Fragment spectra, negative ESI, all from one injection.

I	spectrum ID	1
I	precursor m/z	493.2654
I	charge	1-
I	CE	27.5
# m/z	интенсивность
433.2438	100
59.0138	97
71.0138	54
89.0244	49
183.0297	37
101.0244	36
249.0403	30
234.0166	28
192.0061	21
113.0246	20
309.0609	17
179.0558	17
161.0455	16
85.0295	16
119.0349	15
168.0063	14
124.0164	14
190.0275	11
Ion formula C23H41O11-; adduct and structure open.
Fragment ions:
  59.0138 = C2H3O2-
  71.0138 = C3H3O2-
  85.0295 = C4H5O2-
  89.0244 = C3H5O3-
  101.0244 = C4H5O3-
  113.0246 = C5H5O3-
  119.0349 = C4H7O4-
  124.0164 = C6H4O3-•
  161.0455 = C6H9O5-
  168.0063 = C7H4O5-•
  179.0558 = C6H11O6-
  183.0297 = C8H7O5-
  190.0275 = C10H6O4-•
  234.0166 = C11H6O6-•
  249.0403 = C12H9O6-
  433.2438 = C21H37O9- (C2H4O2 lost)

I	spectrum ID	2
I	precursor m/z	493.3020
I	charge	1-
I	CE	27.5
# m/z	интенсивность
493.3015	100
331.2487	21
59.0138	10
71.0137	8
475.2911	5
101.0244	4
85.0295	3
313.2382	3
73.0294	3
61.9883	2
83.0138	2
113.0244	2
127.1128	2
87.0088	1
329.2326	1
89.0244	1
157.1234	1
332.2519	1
Ion formula C24H45O10-; adduct and structure open.
Fragment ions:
  59.0138 = C2H3O2-
  71.0137 = C3H3O2-
  73.0294 = C3H5O2-
  83.0138 = C4H3O2-
  85.0295 = C4H5O2-
  87.0088 = C3H3O3-
  89.0244 = C3H5O3-
  101.0244 = C4H5O3-
  113.0244 = C5H5O3-
  127.1128 = C8H15O-
  157.1234 = C9H17O2-
  313.2382 = C18H33O4-
  329.2326 = C18H33O5-
  331.2487 = C18H35O5-
  475.2911 = C24H43O9- (H2O lost)
  493.3015 = precursor

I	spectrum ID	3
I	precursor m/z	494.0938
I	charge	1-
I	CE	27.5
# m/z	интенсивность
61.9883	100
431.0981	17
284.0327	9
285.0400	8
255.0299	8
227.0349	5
Precursor ion composition C21H20NO13-; no structure assigned.
Fragment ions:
  227.0349 = C13H7O4-
  285.0400 = C15H9O6-

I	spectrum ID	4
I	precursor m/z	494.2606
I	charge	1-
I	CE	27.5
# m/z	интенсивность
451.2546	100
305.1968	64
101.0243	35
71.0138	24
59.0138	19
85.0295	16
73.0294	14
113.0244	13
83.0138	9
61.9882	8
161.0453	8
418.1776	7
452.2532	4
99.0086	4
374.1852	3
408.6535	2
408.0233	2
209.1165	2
Ion formula probably C22H40NO11-.
Fragment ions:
  59.0138 = C2H3O2-
  71.0138 = C3H3O2-
  73.0294 = C3H5O2-
  83.0138 = C4H3O2-
  85.0295 = C4H5O2-
  99.0086 = C4H3O3-
  101.0243 = C4H5O3-
  113.0244 = C5H5O3-
  161.0453 = C6H9O5-
  305.1968 = C15H29O6-
  451.2546 = C21H39O10- (HNCO lost)

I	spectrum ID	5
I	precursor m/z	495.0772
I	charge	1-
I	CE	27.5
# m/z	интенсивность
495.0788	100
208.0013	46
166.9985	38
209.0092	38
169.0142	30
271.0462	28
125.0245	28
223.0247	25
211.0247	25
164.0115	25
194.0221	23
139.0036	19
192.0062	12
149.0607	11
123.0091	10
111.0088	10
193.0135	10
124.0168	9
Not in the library, but it fragments like 11-o-Galloylbergenin (COc1c(O)cc2c(c1O)C1OC(COC(=O)c3cc(O)c(O)c(O)c3)C(O)C(O)C1OC2=O) offset by +15.9949 = +O. Formula C21H20O14, [M-H]-. The link is tentative.
Fragment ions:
  124.0168 = C6H4O3-•
  125.0245 = C6H5O3-
  169.0142 = C7H5O5-
  193.0135 = C9H5O5-
  194.0221 = C9H6O5-•
  209.0092 = C9H5O6-
  211.0247 = C9H7O6-
  223.0247 = C10H7O6-
  271.0462 = C11H11O8-
  495.0788 = precursor

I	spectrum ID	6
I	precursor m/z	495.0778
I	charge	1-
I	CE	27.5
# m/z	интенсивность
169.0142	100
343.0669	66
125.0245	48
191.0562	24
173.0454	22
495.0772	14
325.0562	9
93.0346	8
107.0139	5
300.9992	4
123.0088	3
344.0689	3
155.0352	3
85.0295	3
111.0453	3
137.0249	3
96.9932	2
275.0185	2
Formula C21H20O14, ion [M-H]-. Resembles 3,4-di-O-galloylquinic acid (c1(O)cc(C(=O)OC2CC(O)(C(=O)O)CC(O)C2OC(=O)c2cc(O)c(O)c(O)c2)cc(O)c1O) but not peak for peak; possibly an isomer. (Organic oxygen compounds > Organooxygen compounds). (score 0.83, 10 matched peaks).
Fragment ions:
  93.0346 = C6H5O-
  111.0453 = C6H7O2-
  125.0245 = C6H5O3-
  137.0249 = C7H5O3-
  155.0352 = C7H7O4-
  169.0142 = C7H5O5-
  173.0454 = C7H9O5-
  191.0562 = C7H11O6-
  325.0562 = C14H13O9-
  343.0669 = C14H15O10-
  495.0772 = precursor

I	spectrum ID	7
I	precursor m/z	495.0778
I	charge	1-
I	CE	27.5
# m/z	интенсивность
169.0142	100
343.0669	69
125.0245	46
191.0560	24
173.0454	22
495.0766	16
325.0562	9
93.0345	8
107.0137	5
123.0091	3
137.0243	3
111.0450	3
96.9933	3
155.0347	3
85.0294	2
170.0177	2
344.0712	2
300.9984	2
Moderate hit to 3,4-di-O-galloylquinic acid, O=C(OC1CC(O)(C(=O)O)CC(O)C1OC(=O)c1cc(O)c(O)c(O)c1)c1cc(O)c(O)c(O)c1; C21H20O14 as [M-H]-. The formula is firmer than the structure. (Organooxygen compounds). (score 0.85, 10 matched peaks).
Fragment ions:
  93.0345 = C6H5O-
  111.0450 = C6H7O2-
  125.0245 = C6H5O3-
  137.0243 = C7H5O3-
  155.0347 = C7H7O4-
  169.0142 = C7H5O5-
  173.0454 = C7H9O5-
  191.0560 = C7H11O6-
  325.0562 = C14H13O9-
  343.0669 = C14H15O10-
  495.0766 = precursor

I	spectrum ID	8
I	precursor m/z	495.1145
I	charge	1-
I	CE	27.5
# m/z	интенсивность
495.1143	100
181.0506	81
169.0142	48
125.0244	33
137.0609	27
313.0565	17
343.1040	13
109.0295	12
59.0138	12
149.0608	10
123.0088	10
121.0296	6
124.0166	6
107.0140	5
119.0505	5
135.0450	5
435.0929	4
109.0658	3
Ion formula C22H23O13-; adduct and structure open.
Fragment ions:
  59.0138 = C2H3O2-
  109.0295 = C6H5O2-
  109.0658 = C7H9O-
  119.0505 = C8H7O-
  121.0296 = C7H5O2-
  125.0244 = C6H5O3-
  135.0450 = C8H7O2-
  137.0609 = C8H9O2-
  149.0608 = C9H9O2-
  169.0142 = C7H5O5-
  181.0506 = C9H9O4-
  313.0565 = C13H13O9-
  343.1040 = C15H19O9-
  435.0929 = C20H19O11- (C2H4O2 lost)
  495.1143 = precursor

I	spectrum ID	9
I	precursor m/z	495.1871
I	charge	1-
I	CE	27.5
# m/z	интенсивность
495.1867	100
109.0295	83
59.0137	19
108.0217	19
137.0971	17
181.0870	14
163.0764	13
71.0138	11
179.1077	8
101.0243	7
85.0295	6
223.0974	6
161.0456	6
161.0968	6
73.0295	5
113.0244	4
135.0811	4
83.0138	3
C24H31O11-; most likely C24H32O11 as [M-H]-. No structure assigned.
Fragment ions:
  59.0137 = C2H3O2-
  71.0138 = C3H3O2-
  73.0295 = C3H5O2-
  83.0138 = C4H3O2-
  85.0295 = C4H5O2-
  101.0243 = C4H5O3-
  108.0217 = C6H4O2-•
  109.0295 = C6H5O2-
  113.0244 = C5H5O3-
  135.0811 = C9H11O-
  137.0971 = C9H13O-
  161.0456 = C6H9O5-
  161.0968 = C11H13O-
  163.0764 = C10H11O2-
  179.1077 = C11H15O2-
  181.0870 = C10H13O3-
  223.0974 = C12H15O4-
  495.1867 = precursor
Chance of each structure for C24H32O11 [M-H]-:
  CC(=CC=CCC(C)C(O)CC(=O)O)C(=O)OCC1OC(Oc2ccc(O)cc2)C(O)C(O)C1O (in silico) 0.19
  other 0.81

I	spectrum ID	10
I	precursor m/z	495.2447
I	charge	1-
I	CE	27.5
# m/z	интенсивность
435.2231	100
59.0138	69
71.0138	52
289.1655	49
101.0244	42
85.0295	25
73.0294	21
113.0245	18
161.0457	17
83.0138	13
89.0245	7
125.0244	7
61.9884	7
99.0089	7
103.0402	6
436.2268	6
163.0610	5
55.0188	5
Ion formula C22H39O12-; adduct and structure open.
Fragment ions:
  55.0188 = C3H3O-
  59.0138 = C2H3O2-
  71.0138 = C3H3O2-
  73.0294 = C3H5O2-
  83.0138 = C4H3O2-
  85.0295 = C4H5O2-
  89.0245 = C3H5O3-
  99.0089 = C4H3O3-
  101.0244 = C4H5O3-
  103.0402 = C4H7O3-
  113.0245 = C5H5O3-
  125.0244 = C6H5O3-
  161.0457 = C6H9O5-
  163.0610 = C6H11O5-
  289.1655 = C14H25O6-
  435.2231 = C20H35O10- (C2H4O2 lost)

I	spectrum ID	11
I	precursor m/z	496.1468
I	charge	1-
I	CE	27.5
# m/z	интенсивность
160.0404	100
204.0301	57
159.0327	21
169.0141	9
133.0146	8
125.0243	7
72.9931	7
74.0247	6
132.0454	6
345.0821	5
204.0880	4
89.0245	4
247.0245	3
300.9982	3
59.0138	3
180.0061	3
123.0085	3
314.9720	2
Ion formula probably C22H26NO12-.
Fragment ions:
  72.9931 = C2HO3-
  74.0247 = C2H4NO2-
  125.0243 = C6H5O3-
  132.0454 = C8H6NO-
  133.0146 = C4H5O5-
  159.0327 = C9H5NO2-•
  160.0404 = C9H6NO2-
  169.0141 = C7H5O5-
  204.0301 = C10H6NO4-
  204.0880 = C8H14NO5-
  345.0821 = C14H17O10-

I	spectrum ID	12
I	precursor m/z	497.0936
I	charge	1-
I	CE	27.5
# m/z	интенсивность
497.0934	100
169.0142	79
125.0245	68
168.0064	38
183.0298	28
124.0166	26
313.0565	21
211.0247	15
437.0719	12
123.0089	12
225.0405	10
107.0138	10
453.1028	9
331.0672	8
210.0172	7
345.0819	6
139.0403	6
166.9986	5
Ion formula C21H21O14-; adduct and structure open.
Fragment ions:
  124.0166 = C6H4O3-•
  125.0245 = C6H5O3-
  139.0403 = C7H7O3-
  168.0064 = C7H4O5-•
  169.0142 = C7H5O5-
  183.0298 = C8H7O5-
  211.0247 = C9H7O6-
  225.0405 = C10H9O6-
  313.0565 = C13H13O9-
  331.0672 = C13H15O10-
  345.0819 = C14H17O10-
  437.0719 = C19H17O12- (C2H4O2 lost)
  453.1028 = C20H21O12- (CO2 lost)
  497.0934 = precursor

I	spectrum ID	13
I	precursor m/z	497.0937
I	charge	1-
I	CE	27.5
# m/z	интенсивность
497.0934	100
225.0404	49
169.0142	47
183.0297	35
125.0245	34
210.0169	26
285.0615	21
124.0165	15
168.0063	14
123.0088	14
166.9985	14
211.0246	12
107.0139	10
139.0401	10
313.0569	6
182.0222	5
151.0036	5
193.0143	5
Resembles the [M-H]- spectrum of [3,4,5-trihydroxy-6-(3,4,5-trihydroxybenzoyl)oxyoxan-2-yl]methyl 3,4,5-trihydroxybenzoate (O=C(OCC1OC(OC(=O)c2cc(O)c(O)c(O)c2)C(O)C(O)C1O)c1cc(O)c(O)c(O)c1, m/z 483.0780); the precursor differs by +CH2. Ion C21H21O14-, neutral C21H22O14. The scaffold is a hypothesis.
Fragment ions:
  124.0165 = C6H4O3-•
  125.0245 = C6H5O3-
  139.0401 = C7H7O3-
  168.0063 = C7H4O5-•
  169.0142 = C7H5O5-
  182.0222 = C8H6O5-•
  183.0297 = C8H7O5-
  193.0143 = C9H5O5-
  211.0246 = C9H7O6-
  225.0404 = C10H9O6-
  285.0615 = C12H13O8-
  313.0569 = C13H13O9-
  497.0934 = precursor

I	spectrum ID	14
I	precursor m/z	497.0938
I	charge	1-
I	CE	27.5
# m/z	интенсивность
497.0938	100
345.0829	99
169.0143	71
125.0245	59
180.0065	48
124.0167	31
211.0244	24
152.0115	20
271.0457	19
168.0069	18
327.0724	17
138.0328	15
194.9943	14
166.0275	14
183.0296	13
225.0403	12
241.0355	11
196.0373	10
C21H21O14-; most likely C21H22O14 as [M-H]-. No structure assigned.
Fragment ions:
  124.0167 = C6H4O3-•
  125.0245 = C6H5O3-
  138.0328 = C7H6O3-•
  152.0115 = C7H4O4-•
  166.0275 = C8H6O4-•
  168.0069 = C7H4O5-•
  169.0143 = C7H5O5-
  183.0296 = C8H7O5-
  196.0373 = C9H8O5-•
  211.0244 = C9H7O6-
  225.0403 = C10H9O6-
  241.0355 = C10H9O7-
  271.0457 = C11H11O8-
  327.0724 = C14H15O9-
  345.0829 = C14H17O10-
  497.0938 = precursor

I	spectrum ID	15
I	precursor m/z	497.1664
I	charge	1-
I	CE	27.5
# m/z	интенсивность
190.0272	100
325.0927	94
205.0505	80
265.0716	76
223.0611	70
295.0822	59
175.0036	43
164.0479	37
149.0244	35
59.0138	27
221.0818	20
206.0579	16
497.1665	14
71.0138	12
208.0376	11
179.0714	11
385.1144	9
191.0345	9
C23H29O12-; most likely C23H30O12 as [M-H]-. No structure assigned.
Fragment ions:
  59.0138 = C2H3O2-
  71.0138 = C3H3O2-
  149.0244 = C8H5O3-
  164.0479 = C9H8O3-•
  179.0714 = C10H11O3-
  190.0272 = C10H6O4-•
  191.0345 = C10H7O4-
  205.0505 = C11H9O4-
  206.0579 = C11H10O4-•
  208.0376 = C10H8O5-•
  221.0818 = C12H13O4-
  223.0611 = C11H11O5-
  265.0716 = C13H13O6-
  295.0822 = C14H15O7-
  325.0927 = C15H17O8-
  385.1144 = C17H21O10-
  497.1665 = precursor
Chance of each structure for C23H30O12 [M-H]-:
  COc1cc(C=CC(=O)OCC2OC(OC3CC(=O)OC(C)C3)C(O)C(O)C2O)cc(OC)c1O (in silico) 0.13
  other 0.87

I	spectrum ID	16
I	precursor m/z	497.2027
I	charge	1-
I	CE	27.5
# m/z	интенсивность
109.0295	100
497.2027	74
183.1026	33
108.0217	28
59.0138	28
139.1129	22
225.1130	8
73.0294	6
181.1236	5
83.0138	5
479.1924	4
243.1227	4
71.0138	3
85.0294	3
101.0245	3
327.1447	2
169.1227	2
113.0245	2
C24H33O11-; most likely C24H34O11 as [M-H]-. No structure assigned. Likely class: Saccharolipids.
Fragment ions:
  59.0138 = C2H3O2-
  73.0294 = C3H5O2-
  83.0138 = C4H3O2-
  108.0217 = C6H4O2-•
  109.0295 = C6H5O2-
  139.1129 = C9H15O-
  181.1236 = C11H17O2-
  183.1026 = C10H15O3-
  225.1130 = C12H17O4-
  479.1924 = C24H31O10- (H2O lost)
  497.2027 = precursor

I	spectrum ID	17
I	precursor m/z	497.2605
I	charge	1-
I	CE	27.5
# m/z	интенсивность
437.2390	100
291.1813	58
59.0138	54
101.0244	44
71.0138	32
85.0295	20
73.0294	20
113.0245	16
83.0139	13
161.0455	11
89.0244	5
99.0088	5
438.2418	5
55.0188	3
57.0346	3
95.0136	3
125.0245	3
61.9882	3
Ion formula C22H41O12-; adduct and structure open.
Fragment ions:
  59.0138 = C2H3O2-
  71.0138 = C3H3O2-
  73.0294 = C3H5O2-
  83.0139 = C4H3O2-
  85.0295 = C4H5O2-
  89.0244 = C3H5O3-
  99.0088 = C4H3O3-
  101.0244 = C4H5O3-
  113.0245 = C5H5O3-
  161.0455 = C6H9O5-
  291.1813 = C14H27O6-
  437.2390 = C20H37O10- (C2H4O2 lost)

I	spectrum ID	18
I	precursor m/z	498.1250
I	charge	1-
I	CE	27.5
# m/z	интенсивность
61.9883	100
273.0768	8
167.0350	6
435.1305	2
Level 4: C21H24NO13-.
Fragment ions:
  167.0350 = C8H7O4-
  273.0768 = C15H13O5-

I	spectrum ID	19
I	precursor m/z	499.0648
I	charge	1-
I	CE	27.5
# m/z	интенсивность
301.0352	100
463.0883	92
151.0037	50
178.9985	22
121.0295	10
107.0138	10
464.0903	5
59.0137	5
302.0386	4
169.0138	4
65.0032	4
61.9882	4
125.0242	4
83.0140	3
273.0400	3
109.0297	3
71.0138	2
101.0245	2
Spiraeoside, O=c1c(O)c(-c2ccc(OC3OC(CO)C(O)C(O)C3O)c(O)c2)oc2cc(O)cc(O)c12 or a close isomer (C21H20O12, [M+Cl]-).
Fragment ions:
  59.0137 = C2H3O2-
  121.0295 = C7H5O2-
  169.0138 = C7H5O5-
  301.0352 = C15H9O7-
  463.0883 = C21H19O12- (HCl lost)

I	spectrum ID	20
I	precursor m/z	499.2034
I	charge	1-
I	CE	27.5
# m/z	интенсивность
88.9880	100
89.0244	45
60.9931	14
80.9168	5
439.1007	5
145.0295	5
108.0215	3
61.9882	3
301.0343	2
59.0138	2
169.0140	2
Level 4: C20H35O14-.
Fragment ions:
  60.9931 = CHO3-
  88.9880 = C2HO4-
  89.0244 = C3H5O3-
  145.0295 = C9H5O2-

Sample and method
Study organism: Bergenia purpurascens
Instrument: Q Exactive
Data set: Reference metabolome of Bergenia purpurascens, several tissues, redundant spectra removed
